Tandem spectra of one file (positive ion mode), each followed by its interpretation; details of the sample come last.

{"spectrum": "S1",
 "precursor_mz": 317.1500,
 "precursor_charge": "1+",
 "msms": [[148.076, 100, "C9H10NO+"], [299.139, 57, "C17H19N2O3+ loss of H2O"], [86.097, 37, "C5H12N+"], [146.118, 16, "C7H16NO2+"], [143.118, 14, "C7H15N2O+"], [317.148, 14, "precursor"], [299.236, 12], [147.117, 12, "C11H15+"], [120.081, 12, "C8H10N+"], [84.081, 11, "C5H10N+"], [257.129, 7, "C15H17N2O2+ loss of C2H4O2"], [95.086, 7, "C7H11+"], [256.191, 6], [119.086, 6, "C9H11+"], [93.070, 5, "C7H9+"], [109.101, 5, "C8H13+"], [299.200, 5], [133.102, 4, "C10H13+"], [91.054, 4, "C7H7+"], [107.049, 4, "C7H7O+"], [81.070, 4], [173.133, 4], [145.101, 4], [227.177, 3], [199.148, 3], [69.070, 3]]}
-> Formula C17H20N2O4 ([M+H]+), rings plus double bonds: 9. No structure assigned. RT 3.3 min.

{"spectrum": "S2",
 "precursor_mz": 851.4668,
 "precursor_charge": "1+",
 "msms": [[169.097, 100, "C8H13N2O2+"], [120.081, 58, "C8H10N+"], [70.065, 54, "C4H8N+"], [86.097, 45, "C5H12N+"], [141.102, 43, "C7H13N2O+"], [413.276, 35], [282.180, 28], [245.186, 20, "C12H25N2O3+"], [274.118, 16, "C14H16N3O3+"], [217.097, 11, "C12H13N2O2+"], [207.114, 10, "C11H15N2O2+"], [177.102, 9, "C10H13N2O+"], [292.130, 8], [157.134, 8, "C8H17N2O+"], [235.108, 7, "C12H15N2O3+"], [411.202, 7], [185.129, 6, "C9H17N2O2+"], [264.134, 5, "C13H18N3O3+"], [217.133, 3], [186.124, 3], [72.081, 3], [115.087, 3], [414.280, 3]]}
-> Composition C43H63N8O10+; not identified further. RT 4.0 min.

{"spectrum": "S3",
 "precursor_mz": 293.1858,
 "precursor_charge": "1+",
 "msms": [[120.081, 100, "C8H10N+"], [146.118, 30, "C7H16NO2+"], [86.097, 22, "C5H12N+"], [293.186, 5, "precursor"], [121.084, 4]]}
-> Likely formula C16H24N2O3 ([M+H]+, ion C16H25N2O3+). Likely class: Carboxylic acids and derivatives. RT 3.3 min.
Chance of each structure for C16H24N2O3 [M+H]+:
- COC(=O)C(CC(C)C)NC(=O)C(N)Cc1ccccc1 (0.46)
- COC(=O)C(Cc1ccccc1)NC(=O)C(N)CC(C)C (0.07)
- CCC(C)C(NC(=O)C(N)Cc1ccccc1)C(=O)OC (in silico) (0.03)
- something else (0.44)

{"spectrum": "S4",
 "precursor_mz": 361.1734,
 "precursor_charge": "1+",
 "msms": [[361.174, 100, "precursor"], [204.063, 51, "C9H11NNaO3+"], [245.117, 10, "C15H17O3+"], [325.110, 7], [148.073, 7, "C7H11NNaO+"], [246.120, 4], [326.114, 3], [205.067, 3], [279.105, 2]]}
-> Composition C17H26N2NaO5+; not identified further. This ion alone may not settle the call. RT 3.4 min.

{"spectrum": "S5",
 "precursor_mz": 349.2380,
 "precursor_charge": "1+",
 "msms": [[313.216, 100, "C21H29O2+ loss of 2 H2O"], [331.227, 85, "C21H31O3+ loss of H2O"], [267.210, 42, "C20H27+ loss of CH6O4"], [161.132, 40, "C12H17+"], [121.101, 39, "C9H13+"], [147.117, 34, "C11H15+"], [175.148, 31, "C13H19+"], [107.086, 27, "C8H11+"], [135.117, 26, "C10H15+"], [133.101, 21, "C10H13+"], [119.086, 21, "C9H11+"], [95.085, 21, "C7H11+"], [151.076, 20], [331.191, 14], [109.101, 13, "C8H13+"], [195.102, 13], [105.070, 13, "C8H9+"], [81.070, 12, "C6H9+"], [253.195, 12], [159.117, 11, "C12H15+"], [295.205, 11, "C21H27O+ loss of 3 H2O"], [93.070, 10, "C7H9+"], [173.133, 10, "C13H17+"], [332.230, 10], [285.220, 10], [149.133, 10, "C11H17+"], [314.219, 9], [175.113, 8], [91.055, 8, "C7H7+"], [219.175, 7], [189.165, 7], [120.081, 7], [67.055, 7, "C5H7+"], [199.148, 6, "C15H19+"], [121.065, 6, "C8H9O+"], [60.045, 6]]}
-> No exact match. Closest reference: aphidicolin, CC1(CO)C(O)CCC2(C)C1CCC1CC3CC12CCC3(O)CO ([M+H-H2O]+ 321.2424), shifted by +27.9949 (+CO). 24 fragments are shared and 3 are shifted. Ion formula C21H33O4+. The scaffold is a hypothesis. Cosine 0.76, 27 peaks. RT 4.2 min.

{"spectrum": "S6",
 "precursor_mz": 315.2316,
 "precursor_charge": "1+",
 "msms": [[297.221, 100, "C21H29O+ loss of H2O"], [315.232, 79, "precursor"], [279.211, 73, "C21H27+ loss of 2 H2O"], [255.210, 53, "C19H27+ loss of C2H4O2"], [171.117, 45, "C13H15+"], [197.132, 40, "C15H17+"], [215.144, 34, "C15H19O+"], [169.101, 29, "C13H13+"], [149.060, 28, "C9H9O2+"], [145.102, 23, "C11H13+"], [159.117, 21, "C12H15+"], [131.086, 21, "C10H11+"], [81.070, 20, "C6H9+"], [157.101, 20, "C12H13+"], [147.117, 19, "C11H15+"], [237.165, 18, "C18H21+ loss of C3H10O2"], [211.148, 17, "C16H19+"], [223.148, 17], [105.070, 17, "C8H9+"], [93.070, 16, "C7H9+"], [107.086, 16, "C8H11+"], [185.133, 16, "C14H17+"], [253.195, 14, "C19H25+ loss of C2H6O2"], [95.085, 14, "C7H11+"], [143.086, 14, "C11H11+"], [189.128, 14, "C13H17O+"], [133.102, 13, "C10H13+"], [119.086, 13, "C9H11+"], [173.133, 13, "C13H17+"], [243.174, 12, "C17H23O+ loss of C4H8O"], [298.225, 11], [149.132, 11, "C11H17+"], [161.133, 11, "C12H17+"], [83.086, 11, "C6H11+"], [155.086, 11, "C12H11+"], [135.117, 11, "C10H15+"]]}
-> Composition C21H31O2+; not identified further. RT 3.5 min.

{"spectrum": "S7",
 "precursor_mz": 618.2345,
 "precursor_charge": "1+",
 "msms": [[148.004, 100], [395.256, 35], [86.097, 29, "C5H12N+"], [70.065, 23, "C4H8N+"], [202.085, 22], [251.155, 20], [520.270, 17, "C26H43NNaO6S+ loss of H2O4S"], [484.250, 16], [120.081, 14, "C8H10N+"], [203.088, 13, "C11H16NaS+"], [502.259, 12], [110.071, 7], [84.081, 7, "C5H10N+"], [72.081, 6, "C4H10N+"], [129.102, 5], [190.084, 5, "C9H13NNaO2+"], [492.242, 5], [130.086, 4, "C6H12NO2+"], [136.075, 4, "C8H10NO+"], [519.378, 4], [365.153, 3], [266.063, 3], [105.022, 3]]}
-> Likely formula C26H45NO10S2 ([M+Na]+, ion C26H45NNaO10S2+). Likely class: Steroids and steroid derivatives. RT 3.8 min.
Chance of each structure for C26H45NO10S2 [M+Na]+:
- CC(CCC(=O)NCCS(=O)(=O)O)C1CCC2C3C(OS(=O)(=O)O)CC4CC(O)CCC4(C)C3CC(O)C12C (0.10)
- 3-Sulfocholyltaurine, CC(CCC(=O)NCCS(=O)(=O)O)C1CCC2C3C(O)CC4CC(OS(=O)(=O)O)CCC4(C)C3CC(O)C12C (0.09)
- CC(CCC(=O)NCCS(=O)(=O)O)C1CCC2C3C(OS(=O)(=O)O)C(O)C4CC(O)CCC4(C)C3CCC12C (0.06)
- something else (0.75)

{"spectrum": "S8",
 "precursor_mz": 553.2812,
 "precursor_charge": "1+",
 "msms": [[473.325, 100, "C27H46NaO5+ loss of SO3"], [455.314, 88, "C27H44NaO4+ loss of H2O4S"], [474.328, 17], [456.318, 9], [107.086, 7, "C8H11+"], [109.101, 7, "C8H13+"], [95.085, 7, "C7H11+"], [81.070, 7, "C6H9+"], [381.319, 6, "C24H45OS+"], [126.022, 6], [119.086, 6, "C9H11+"], [86.096, 5], [336.923, 5], [118.154, 4], [161.134, 4], [105.070, 4, "C8H9+"], [133.102, 4, "C10H13+"], [388.285, 4], [380.909, 4], [158.145, 4]]}
-> Likely formula C27H46O8S ([M+Na]+, ion C27H46NaO8S+). RT 4.3 min.

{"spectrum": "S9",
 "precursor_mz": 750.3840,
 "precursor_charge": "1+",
 "msms": [[120.081, 100, "C8H10N+"], [159.092, 98, "C10H11N2+"], [86.097, 76, "C5H12N+"], [301.153, 60], [320.125, 52], [263.103, 46, "C13H15N2O4+"], [318.182, 29, "C17H24N3O3+"], [70.065, 26, "C4H8N+"], [72.081, 14, "C4H10N+"], [144.081, 14, "C10H10N+"], [405.215, 13], [110.072, 11, "C5H8N3+"], [235.109, 10, "C12H15N2O3+"], [143.118, 10, "C7H15N2O+"], [387.206, 8, "C25H27N2O2+"], [84.081, 8, "C5H10N+"], [605.433, 8], [634.744, 8], [445.801, 7], [472.209, 7], [246.881, 7], [141.102, 6, "C7H13N2O+"], [173.056, 6], [584.942, 6], [144.855, 6], [126.022, 6], [187.086, 6, "C11H11N2O+"], [122.990, 6], [83.948, 6], [82.918, 5]]}
-> Likely formula C38H51N7O9 ([M+H]+, ion C38H52N7O9+). RT 4.0 min.

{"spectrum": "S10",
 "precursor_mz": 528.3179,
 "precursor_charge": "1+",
 "msms": [[70.066, 100, "C4H8N+"], [302.149, 81, "C16H20N3O3+"], [86.097, 77, "C5H12N+"], [205.098, 16, "C11H13N2O2+"], [72.081, 12, "C4H10N+"], [120.081, 11, "C8H10N+"], [199.180, 7, "C11H23N2O+"], [188.071, 6, "C11H10NO2+"], [84.081, 6, "C5H10N+"], [227.176, 5, "C12H23N2O2+"], [303.154, 5], [136.076, 4, "C8H10NO+"], [183.150, 4, "C10H19N2O+"], [110.072, 4], [185.129, 4], [244.092, 4], [159.092, 4]]}
-> Likely formula C28H41N5O5 ([M+H]+, ion C28H42N5O5+). RT 3.6 min.
Chance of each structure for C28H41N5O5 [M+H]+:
- CCC(C)C(NC(=O)C(N)CC(C)C)C(=O)N1CCCC1C(=O)NC(Cc1c[nH]c2ccccc12)C(=O)O (in silico) (0.07)
- CCC(C)C(N)C(=O)NC(C(=O)N1CCCC1C(=O)NC(Cc1c[nH]c2ccccc12)C(=O)O)C(C)CC (in silico) (0.04)
- something else (0.89)

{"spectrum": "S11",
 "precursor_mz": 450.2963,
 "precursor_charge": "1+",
 "msms": [[450.294, 100, "precursor"], [110.071, 60, "C5H8N3+"], [404.290, 23, "C23H38N3O3+ loss of CH2O2"], [156.077, 22, "C6H10N3O2+"], [81.070, 22, "C6H9+"], [99.080, 12, "C6H11O+"], [432.314, 8], [95.085, 8, "C7H11+"], [253.194, 8, "C19H25+"], [161.132, 8, "C12H17+"], [145.100, 7, "C11H13+"], [69.070, 7, "C5H9+"], [271.206, 7, "C19H27O+"], [86.097, 7, "C5H12N+"], [95.060, 5, "C5H7N2+"], [93.070, 4, "C7H9+"], [431.316, 4], [159.116, 4], [140.068, 4], [109.101, 4, "C8H13+"], [121.101, 4, "C9H13+"], [126.022, 4], [287.201, 4, "C19H27O2+"], [433.331, 4], [83.060, 4, "C4H7N2+"], [123.080, 4, "C8H11O+"], [112.087, 4, "C5H10N3+"], [119.085, 3, "C9H11+"], [147.117, 3, "C11H15+"], [67.055, 3, "C5H7+"], [406.307, 3, "C23H40N3O3+ loss of CO2"], [125.096, 3, "C8H13O+"], [79.054, 3, "C6H7+"], [143.085, 3, "C11H11+"], [289.214, 3], [199.147, 2]]}
-> Best ion formula, uncertain: C24H40N3O5+. RT 3.9 min.

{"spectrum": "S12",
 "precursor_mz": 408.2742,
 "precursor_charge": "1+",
 "msms": [[86.097, 100, "C5H12N+"], [408.274, 87, "precursor"], [144.066, 72, "C6H10NO3+"], [120.081, 62, "C8H10N+"], [84.081, 34, "C5H10N+"], [98.060, 33, "C5H8NO+"], [279.211, 31, "C21H27+"], [81.070, 28, "C6H9+"], [70.065, 26, "C4H8N+"], [107.086, 25, "C8H11+"], [159.117, 24, "C12H15+"], [353.247, 23], [121.102, 23, "C9H13+"], [315.233, 22, "C21H31O2+ loss of C2H7NO3"], [88.040, 21, "C3H6NO2+"], [95.086, 21, "C7H11+"], [136.076, 19, "C8H10NO+"], [72.081, 19, "C4H10N+"], [354.247, 19], [133.101, 19, "C10H13+"], [157.103, 19], [169.101, 18, "C13H13+"], [131.086, 16, "C10H11+"], [110.071, 15], [280.216, 15], [253.195, 15], [93.070, 14, "C7H9+"], [69.070, 13, "C5H9+"], [107.050, 13, "C7H7O+"], [119.086, 13, "C9H11+"], [95.049, 13, "C6H7O+"], [60.082, 12, "C3H10N+"]]}
-> Composition C23H38NO5+; not identified further. RT 3.4 min.

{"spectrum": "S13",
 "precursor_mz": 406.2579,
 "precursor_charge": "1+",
 "msms": [[406.261, 100, "precursor"], [388.250, 23, "C23H34NO4+ loss of H2O"], [342.243, 15, "C22H32NO2+ loss of CH2O2 + H2O"], [370.240, 12, "C23H32NO3+ loss of 2 H2O"], [360.254, 11, "C22H34NO3+ loss of CH2O2"], [70.066, 11, "C4H8N+"], [144.066, 10, "C6H10NO3+"], [88.039, 10, "C3H6NO2+"], [295.205, 9, "C21H27O+"], [119.086, 9, "C9H11+"], [93.070, 9, "C7H9+"], [86.096, 8, "C5H12N+"], [324.233, 8, "C22H30NO+ loss of CH6O4"], [81.070, 8, "C6H9+"], [98.060, 8, "C5H8NO+"], [313.214, 8], [159.117, 5, "C12H15+"], [147.117, 5, "C11H15+"], [157.101, 5, "C12H13+"], [121.102, 4, "C9H13+"], [107.086, 4, "C8H11+"], [67.055, 4, "C5H7+"], [95.086, 4, "C7H11+"], [171.117, 4, "C13H15+"], [84.081, 4, "C5H10N+"], [135.081, 4, "C9H11O+"], [133.102, 4, "C10H13+"], [161.133, 4, "C12H17+"], [76.040, 4, "C2H6NO2+"], [135.117, 4, "C10H15+"], [161.096, 3, "C11H13O+"], [227.143, 3, "C16H19O+"], [185.097, 3], [145.101, 3, "C11H13+"], [123.081, 3, "C8H11O+"], [243.175, 3, "C17H23O+"]]}
-> Composition C23H36NO5+; not identified further. RT 3.7 min.

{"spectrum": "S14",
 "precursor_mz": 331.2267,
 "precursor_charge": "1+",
 "msms": [[161.133, 100, "C12H17+"], [331.226, 72, "precursor"], [147.117, 69, "C11H15+"], [313.215, 59, "C21H29O2+ loss of H2O"], [135.117, 50, "C10H15+"], [121.101, 39, "C9H13+"], [175.148, 36, "C13H19+"], [105.070, 33, "C8H9+"], [133.101, 32, "C10H13+"], [159.117, 32, "C12H15+"], [107.086, 32, "C8H11+"], [151.076, 32, "C9H11O2+"], [149.133, 32, "C11H17+"], [119.086, 31, "C9H11+"], [93.070, 31, "C7H9+"], [145.101, 31, "C11H13+"], [255.211, 27, "C19H27+ loss of C2H4O3"], [109.101, 25, "C8H13+"], [149.060, 25, "C9H9O2+"], [267.210, 24], [95.085, 24, "C7H11+"], [231.137, 23, "C15H19O2+"], [81.070, 23, "C6H9+"], [315.049, 19], [295.205, 19], [195.102, 18, "C11H15O3+"], [185.132, 17, "C14H17+"], [177.090, 16, "C11H13O2+"], [131.086, 16, "C10H11+"], [180.102, 11], [165.090, 10, "C10H13O2+"], [171.117, 9, "C13H15+"], [203.106, 9, "C13H15O2+"], [83.086, 9, "C6H11+"], [217.122, 9, "C14H17O2+"], [187.148, 9, "C14H19+"]]}
-> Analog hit: Androsterone | CC12CCC3C(CCC4CC(O)CCC43C)C1CCC2=O | [M+H-H2O]+ | delta +58.0055 | +C2H2O2. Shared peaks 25, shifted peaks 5. Ion formula C21H31O3+. The formula is firmer than the structure. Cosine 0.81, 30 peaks. RT 4.2 min.

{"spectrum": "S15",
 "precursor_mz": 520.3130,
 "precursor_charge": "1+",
 "msms": [[86.097, 100, "C5H12N+"], [120.081, 31, "C8H10N+"], [231.113, 22, "C13H15N2O2+"], [230.129, 22, "C13H16N3O+"], [248.140, 20, "C13H18N3O2+"], [258.124, 13, "C14H16N3O2+"], [276.135, 11, "C14H18N3O3+"], [245.186, 7, "C12H25N2O3+"], [186.091, 7, "C12H12NO+"], [83.061, 7, "C4H7N2+"], [389.220, 7, "C20H29N4O4+"], [70.065, 6, "C4H8N+"], [132.102, 6, "C6H14NO2+"], [502.305, 5, "C26H40N5O5+ loss of H2O"], [84.045, 5, "C4H6NO+"], [259.109, 5, "C14H15N2O3+"], [84.081, 4, "C5H10N+"], [101.071, 4, "C4H9N2O+"], [72.081, 4]]}
-> Likely formula C26H41N5O6 ([M+H]+, ion C26H42N5O6+). Likely class: Polypeptides. RT 3.5 min.

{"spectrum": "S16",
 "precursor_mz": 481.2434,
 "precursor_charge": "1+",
 "msms": [[136.076, 100, "C8H10NO+"], [86.097, 84, "C5H12N+"], [249.160, 73, "C14H21N2O2+"], [188.071, 38, "C11H10NO2+"], [120.081, 31, "C8H10N+"], [205.098, 20, "C11H13N2O2+"], [72.081, 13, "C4H10N+"], [148.076, 12, "C9H10NO+"], [277.154, 11], [70.065, 11, "C4H8N+"], [159.092, 10, "C10H11N2+"], [85.029, 8, "C4H5O2+"], [481.249, 8, "precursor"], [126.022, 7], [146.060, 7, "C9H8NO+"], [84.081, 7, "C5H10N+"], [137.079, 5], [356.244, 5], [250.165, 5], [84.045, 5, "C4H6NO+"]]}
-> Likely formula C26H32N4O5 ([M+H]+, ion C26H33N4O5+). Likely class: Polypeptides. RT 3.3 min.
Chance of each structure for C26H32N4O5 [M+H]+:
- CCC(C)C(NC(=O)C(N)Cc1ccc(O)cc1)C(=O)NC(Cc1c[nH]c2ccccc12)C(=O)O (0.49)
- CC(C)CC(NC(=O)C(N)Cc1ccc(O)cc1)C(=O)NC(Cc1c[nH]c2ccccc12)C(=O)O (0.06)
- something else (0.45)

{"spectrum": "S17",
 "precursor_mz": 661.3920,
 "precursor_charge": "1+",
 "msms": [[215.139, 100, "C10H19N2O3+"], [70.065, 65, "C4H8N+"], [120.081, 55, "C8H10N+"], [86.097, 43, "C5H12N+"], [233.165, 37, "C14H21N2O+"], [261.160, 31, "C15H21N2O2+"], [72.081, 27, "C4H10N+"], [302.170, 27], [185.092, 17, "C8H13N2O3+"], [157.098, 15, "C7H13N2O2+"], [187.108, 11, "C8H15N2O3+"], [84.081, 10, "C5H10N+"], [110.071, 7, "C5H8N3+"], [216.142, 4], [360.229, 4], [169.134, 4], [84.045, 4], [136.076, 3], [447.260, 3]]}
-> Likely formula C33H52N6O8 ([M+H]+, ion C33H53N6O8+). RT 3.4 min.
Chance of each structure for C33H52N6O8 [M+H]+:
- CC(C)CC(NC(=O)C(N)Cc1ccccc1)C(=O)NC(C(=O)NC(CO)C(=O)N1CCCC1C(=O)NC(C(=O)O)C(C)C)C(C)C (in silico) (0.14)
- something else (0.86)

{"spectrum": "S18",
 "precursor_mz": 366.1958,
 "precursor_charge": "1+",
 "msms": [[126.022, 100, "C2H8NO3S+"], [330.173, 93, "C16H28NO4S+ loss of 2 H2O"], [348.186, 43, "C16H30NO5S+ loss of H2O"], [194.191, 23, "C13H24N+"], [240.197, 22, "C14H26NO2+"], [302.178, 17, "C15H28NO3S+ loss of CH2O2 + H2O"], [95.086, 17, "C7H11+"], [81.070, 15, "C6H9+"], [121.102, 11, "C9H13+"], [266.211, 7, "C16H28NO2+ loss of H4O4S"], [107.086, 7, "C8H11+"], [331.179, 6], [69.070, 5, "C5H9+"], [138.127, 5, "C9H16N+"], [109.102, 5, "C8H13+"], [366.195, 5, "precursor"], [71.086, 4, "C5H11+"], [195.174, 4, "C13H23O+"], [93.070, 4, "C7H9+"], [145.101, 4], [179.179, 4], [152.144, 4], [349.199, 4], [320.191, 4], [94.074, 3], [259.190, 3], [131.085, 3], [177.164, 3]]}
-> Likely formula C16H31NO6S ([M+H]+, ion C16H32NO6S+). Likely class: Fatty Acyls. RT 4.1 min.
Chance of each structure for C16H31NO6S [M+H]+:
- O=C(O)CCCCCCCCCCCCC(=O)NCCS(=O)(=O)O (in silico) (0.18)
- something else (0.82)
